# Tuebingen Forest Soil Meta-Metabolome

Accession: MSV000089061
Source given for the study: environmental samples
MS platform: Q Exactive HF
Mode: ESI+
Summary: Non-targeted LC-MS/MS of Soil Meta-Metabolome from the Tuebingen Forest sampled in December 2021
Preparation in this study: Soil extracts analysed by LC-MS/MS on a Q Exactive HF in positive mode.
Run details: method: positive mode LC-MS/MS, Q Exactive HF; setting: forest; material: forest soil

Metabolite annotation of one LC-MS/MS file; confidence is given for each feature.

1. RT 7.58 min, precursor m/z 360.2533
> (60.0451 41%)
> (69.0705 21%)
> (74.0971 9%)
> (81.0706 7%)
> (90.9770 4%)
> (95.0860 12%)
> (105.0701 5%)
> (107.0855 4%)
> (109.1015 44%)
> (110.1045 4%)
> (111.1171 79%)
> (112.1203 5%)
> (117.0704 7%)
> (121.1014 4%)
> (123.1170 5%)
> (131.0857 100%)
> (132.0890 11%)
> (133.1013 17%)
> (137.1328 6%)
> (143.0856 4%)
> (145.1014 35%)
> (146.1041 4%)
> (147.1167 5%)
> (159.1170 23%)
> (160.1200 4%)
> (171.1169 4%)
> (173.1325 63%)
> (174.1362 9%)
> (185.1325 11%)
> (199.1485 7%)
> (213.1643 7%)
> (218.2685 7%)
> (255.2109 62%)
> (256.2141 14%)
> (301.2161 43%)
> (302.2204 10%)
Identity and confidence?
The ion is C22H34NO3+. Confidence 0.99.
Peaks: 60.0451 C2H6NO+ | 69.0705 C5H9+ | 74.0971 C4H12N+ | 81.0706 C6H9+ | 95.0860 C7H11+ | 105.0701 C8H9+ | 107.0855 C8H11+ | 109.1015 C8H13+ | 111.1171 C8H15+ | 117.0704 C9H9+ | 123.1170 C9H15+ | 131.0857 C10H11+ | 137.1328 C10H17+ | 143.0856 C11H11+ | 145.1014 C11H13+ | 147.1167 C11H15+ | 159.1170 C12H15+ | 173.1325 C13H17+ | 185.1325 C14H17+ | 199.1485 C15H19+ | 213.1643 C16H21+ | 255.2109 C19H27+ | 301.2161 C20H29O2+ (C2H5NO lost)
Candidates for C22H30O3 [M+NH4]+, with the chance of each: CC(=O)OC(=O)C1(C)CCCC2(C)c3ccc(C(C)C)cc3CCC12 (in silico) 0.10 | something else 0.90

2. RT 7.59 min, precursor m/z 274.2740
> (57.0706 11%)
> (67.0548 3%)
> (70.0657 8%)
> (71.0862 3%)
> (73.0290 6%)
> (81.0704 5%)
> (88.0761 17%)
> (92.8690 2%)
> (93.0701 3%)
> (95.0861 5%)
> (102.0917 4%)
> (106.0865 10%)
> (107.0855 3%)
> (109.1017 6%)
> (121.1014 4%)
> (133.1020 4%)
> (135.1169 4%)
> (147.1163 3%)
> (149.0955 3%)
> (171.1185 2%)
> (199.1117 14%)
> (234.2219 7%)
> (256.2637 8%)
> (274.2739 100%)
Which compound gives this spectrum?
The ion is C16H36NO2+. Likely class: Fatty Acyls. Confidence 1.00.
Peaks: 57.0706 C4H9+ | 67.0548 C5H7+ | 71.0862 C5H11+ | 73.0290 C3H5O2+ | 81.0704 C6H9+ | 93.0701 C7H9+ | 95.0861 C7H11+ | 107.0855 C8H11+ | 109.1017 C8H13+ | 135.1169 C10H15+ | 256.2637 C16H34NO+ (H2O lost) | 274.2739 C16H36NO2+ precursor

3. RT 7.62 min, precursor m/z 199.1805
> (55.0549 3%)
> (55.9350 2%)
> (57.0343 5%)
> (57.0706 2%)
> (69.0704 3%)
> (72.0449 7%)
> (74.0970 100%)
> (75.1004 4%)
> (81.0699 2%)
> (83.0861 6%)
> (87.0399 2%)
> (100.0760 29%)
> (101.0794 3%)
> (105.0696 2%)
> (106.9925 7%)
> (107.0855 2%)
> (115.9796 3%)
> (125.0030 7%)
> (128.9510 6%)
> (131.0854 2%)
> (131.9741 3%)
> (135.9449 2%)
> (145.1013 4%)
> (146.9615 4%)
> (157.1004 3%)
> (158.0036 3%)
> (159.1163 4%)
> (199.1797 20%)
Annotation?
C11H23N2O+; most likely C11H22N2O as [M+H]+. No structure assigned. Likely class: Organic carbonic acids and derivatives. Confidence 0.97.
Peaks: 57.0343 C3H5O+ | 72.0449 C3H6NO+ | 74.0970 C4H12N+ | 83.0861 C6H11+ | 100.0760 C5H10NO+ (C6H13N lost) | 199.1797 C11H23N2O+ precursor
Candidates for C11H22N2O [M+H]+, with the chance of each: 3-cyclohexyl-1,1-diethylurea, CCN(CC)C(=O)NC1CCCCC1 0.45 | something else 0.55

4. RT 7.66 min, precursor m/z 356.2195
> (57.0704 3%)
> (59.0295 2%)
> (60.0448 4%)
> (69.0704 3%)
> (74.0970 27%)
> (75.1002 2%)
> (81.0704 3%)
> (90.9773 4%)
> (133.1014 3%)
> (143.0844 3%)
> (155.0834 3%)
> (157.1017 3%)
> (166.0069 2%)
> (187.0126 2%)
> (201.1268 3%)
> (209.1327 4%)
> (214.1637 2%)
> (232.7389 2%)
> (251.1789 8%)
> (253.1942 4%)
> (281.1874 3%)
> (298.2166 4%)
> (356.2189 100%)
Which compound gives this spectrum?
The ion is C20H31NNaO3+. Another ion of the same compound would help confirm this. Confidence 0.98.
Peaks: 57.0704 C4H9+ | 60.0448 C2H6NO+ | 69.0704 C5H9+ | 74.0970 C4H12N+ | 81.0704 C6H9+ | 157.1017 C12H13+ | 281.1874 C18H26NaO+ (C2H5NO2 lost) | 298.2166 C20H28NO+ (H3NaO2 lost) | 356.2189 C20H31NNaO3+ precursor

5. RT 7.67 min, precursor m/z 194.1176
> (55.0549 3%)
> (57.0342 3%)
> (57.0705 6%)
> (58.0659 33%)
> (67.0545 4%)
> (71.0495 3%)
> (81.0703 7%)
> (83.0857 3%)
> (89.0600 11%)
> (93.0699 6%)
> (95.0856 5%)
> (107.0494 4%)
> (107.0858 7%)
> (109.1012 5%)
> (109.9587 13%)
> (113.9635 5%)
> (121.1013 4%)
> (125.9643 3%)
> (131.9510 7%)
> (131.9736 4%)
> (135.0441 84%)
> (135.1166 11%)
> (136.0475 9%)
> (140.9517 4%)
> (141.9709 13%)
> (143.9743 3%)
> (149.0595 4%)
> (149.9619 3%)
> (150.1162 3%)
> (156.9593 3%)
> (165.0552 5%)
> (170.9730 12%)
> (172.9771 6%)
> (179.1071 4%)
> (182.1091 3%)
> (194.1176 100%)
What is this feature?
The ion is C11H16NO2+. Confidence 0.96.
Peaks: 57.0705 C4H9+ | 58.0659 C3H8N+ | 67.0545 C5H7+ | 81.0703 C6H9+ | 93.0699 C7H9+ | 95.0856 C7H11+ (C4H5NO2 lost) | 107.0494 C7H7O+ (C4H9NO lost) | 107.0858 C8H11+ (C3H5NO2 lost) | 109.1012 C8H13+ (C3H3NO2 lost) | 135.0441 C8H7O2+ (C3H9N lost) | 135.1166 C10H15+ (CHNO2 lost) | 149.0595 C9H9O2+ (C2H7N lost) | 194.1176 C11H16NO2+ precursor
